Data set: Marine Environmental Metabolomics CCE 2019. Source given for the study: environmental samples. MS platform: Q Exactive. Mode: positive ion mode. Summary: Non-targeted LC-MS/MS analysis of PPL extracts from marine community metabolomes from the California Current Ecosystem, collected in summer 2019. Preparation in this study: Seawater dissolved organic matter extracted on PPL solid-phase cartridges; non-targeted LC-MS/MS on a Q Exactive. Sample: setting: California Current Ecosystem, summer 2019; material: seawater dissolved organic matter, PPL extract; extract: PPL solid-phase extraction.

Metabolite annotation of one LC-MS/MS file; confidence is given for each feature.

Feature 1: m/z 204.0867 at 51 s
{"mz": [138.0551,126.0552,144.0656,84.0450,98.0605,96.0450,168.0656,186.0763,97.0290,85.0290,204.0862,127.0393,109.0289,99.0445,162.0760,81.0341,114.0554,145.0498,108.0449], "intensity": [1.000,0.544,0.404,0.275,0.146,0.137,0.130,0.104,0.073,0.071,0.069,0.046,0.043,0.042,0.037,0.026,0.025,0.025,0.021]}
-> The ion is C8H14NO5+. Possibly formed in the source.
Peak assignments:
204.0862 = precursor
186.0763 = C8H12NO4+ (loss of H2O)
168.0656 = C8H10NO3+ (loss of 2 H2O)
144.0656 = C6H10NO3+ (loss of C2H4O2)
138.0551 = C7H8NO2+ (loss of CH6O3)
127.0393 = C6H7O3+ (loss of C2H7NO2)
126.0552 = C6H8NO2+ (loss of C2H6O3)
109.0289 = C6H5O2+ (loss of C2H9NO3)
99.0445 = C5H7O2+
98.0605 = C5H8NO+
97.0290 = C5H5O2+
96.0450 = C5H6NO+
85.0290 = C4H5O2+
84.0450 = C4H6NO+

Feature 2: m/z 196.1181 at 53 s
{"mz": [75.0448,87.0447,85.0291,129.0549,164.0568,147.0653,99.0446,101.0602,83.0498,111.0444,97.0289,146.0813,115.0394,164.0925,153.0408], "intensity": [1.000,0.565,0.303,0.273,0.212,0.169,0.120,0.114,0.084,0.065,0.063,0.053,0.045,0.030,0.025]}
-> Likely formula C7H14O5 ([M+NH4]+, ion C7H18NO5+). Likely class: Organooxygen compounds.
Peak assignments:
147.0653 = C6H11O4+ (loss of CH7NO)
129.0549 = C6H9O3+ (loss of CH9NO2)
115.0394 = C5H7O3+ (loss of C2H11NO2)
111.0444 = C6H7O2+ (loss of CH11NO3)
101.0602 = C5H9O2+ (loss of C2H9NO3)
99.0446 = C5H7O2+ (loss of C2H11NO3)
97.0289 = C5H5O2+ (loss of C2H13NO3)
87.0447 = C4H7O2+
85.0291 = C4H5O2+
83.0498 = C5H7O+
75.0448 = C3H7O2+
Structure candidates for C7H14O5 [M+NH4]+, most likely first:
2-(dimethoxymethyl)oxolane-3,4-diol, COC(OC)C1OCC(O)C1O (4%)
5-(hydroxymethyl)-2,4-dimethoxyoxolan-3-ol, COC1OC(CO)C(OC)C1O (3%)
2-(hydroxymethyl)-4,5-dimethoxyoxolan-3-ol, COC1OC(CO)C(O)C1OC (3%)
other (90%)

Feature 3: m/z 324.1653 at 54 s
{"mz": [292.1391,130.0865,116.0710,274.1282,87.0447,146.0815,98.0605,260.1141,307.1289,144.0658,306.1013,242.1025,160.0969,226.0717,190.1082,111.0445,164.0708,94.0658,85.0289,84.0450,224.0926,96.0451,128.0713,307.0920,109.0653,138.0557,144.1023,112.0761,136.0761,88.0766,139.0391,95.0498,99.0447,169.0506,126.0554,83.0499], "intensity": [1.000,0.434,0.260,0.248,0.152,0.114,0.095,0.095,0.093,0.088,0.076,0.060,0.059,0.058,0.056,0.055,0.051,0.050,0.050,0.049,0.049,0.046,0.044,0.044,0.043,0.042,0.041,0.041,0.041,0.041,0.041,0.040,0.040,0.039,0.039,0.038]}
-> Likely formula C13H25NO8 ([M+H]+, ion C13H26NO8+). Likely class: Organooxygen compounds.
Peak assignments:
292.1391 = C12H22NO7+ (loss of CH4O)
260.1141 = C11H18NO6+ (loss of C2H8O2)
242.1025 = C11H16NO5+ (loss of C2H10O3)
226.0717 = C10H12NO5+ (loss of C3H14O3)
224.0926 = C11H14NO4+
190.1082 = C8H16NO4+
164.0708 = C9H10NO2+
160.0969 = C7H14NO3+
146.0815 = C6H12NO3+
144.1023 = C7H14NO2+
144.0658 = C6H10NO3+
139.0391 = C7H7O3+
138.0557 = C7H8NO2+
136.0761 = C8H10NO+
130.0865 = C6H12NO2+
128.0713 = C6H10NO2+
116.0710 = C5H10NO2+
112.0761 = C6H10NO+
111.0445 = C6H7O2+
109.0653 = C7H9O+
99.0447 = C5H7O2+
98.0605 = C5H8NO+
96.0451 = C5H6NO+
95.0498 = C6H7O+
94.0658 = C6H8N+
88.0766 = C4H10NO+
87.0447 = C4H7O2+
85.0289 = C4H5O2+
84.0450 = C4H6NO+

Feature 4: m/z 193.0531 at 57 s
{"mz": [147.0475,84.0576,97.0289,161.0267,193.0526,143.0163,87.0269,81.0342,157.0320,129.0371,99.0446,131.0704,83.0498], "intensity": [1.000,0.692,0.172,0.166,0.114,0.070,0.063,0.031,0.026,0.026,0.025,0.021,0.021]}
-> Likely formula C7H12O4S ([M+H]+, ion C7H13O4S+).
Peak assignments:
193.0526 = precursor
161.0267 = C6H9O3S+ (loss of CH4O)
147.0475 = C6H11O2S+ (loss of CH2O2)
143.0163 = C6H7O2S+ (loss of CH6O2)
97.0289 = C5H5O2+ (loss of C2H8O2S)
87.0269 = C4H7S+

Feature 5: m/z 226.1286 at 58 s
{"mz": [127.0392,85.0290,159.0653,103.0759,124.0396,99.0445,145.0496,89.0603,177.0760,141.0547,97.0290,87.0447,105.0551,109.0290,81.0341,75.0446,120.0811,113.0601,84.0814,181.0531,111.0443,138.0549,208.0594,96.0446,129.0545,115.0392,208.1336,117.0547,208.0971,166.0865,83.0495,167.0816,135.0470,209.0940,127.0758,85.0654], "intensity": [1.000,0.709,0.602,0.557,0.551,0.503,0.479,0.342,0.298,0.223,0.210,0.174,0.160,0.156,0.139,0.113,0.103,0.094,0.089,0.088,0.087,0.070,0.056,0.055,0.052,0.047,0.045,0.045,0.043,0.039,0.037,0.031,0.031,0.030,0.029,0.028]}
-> The ion is C8H20NO6+. Likely class: Organooxygen compounds.
Peak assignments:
177.0760 = C7H13O5+ (loss of CH7NO)
159.0653 = C7H11O4+ (loss of CH9NO2)
145.0496 = C6H9O4+ (loss of C2H11NO2)
141.0547 = C7H9O3+ (loss of CH11NO3)
129.0545 = C6H9O3+ (loss of C2H11NO3)
127.0392 = C6H7O3+ (loss of C2H13NO3)
117.0547 = C5H9O3+
115.0392 = C5H7O3+
113.0601 = C6H9O2+
111.0443 = C6H7O2+
109.0290 = C6H5O2+
105.0551 = C4H9O3+
103.0759 = C5H11O2+
99.0445 = C5H7O2+
97.0290 = C5H5O2+
89.0603 = C4H9O2+
87.0447 = C4H7O2+
85.0290 = C4H5O2+
81.0341 = C5H5O+
75.0446 = C3H7O2+
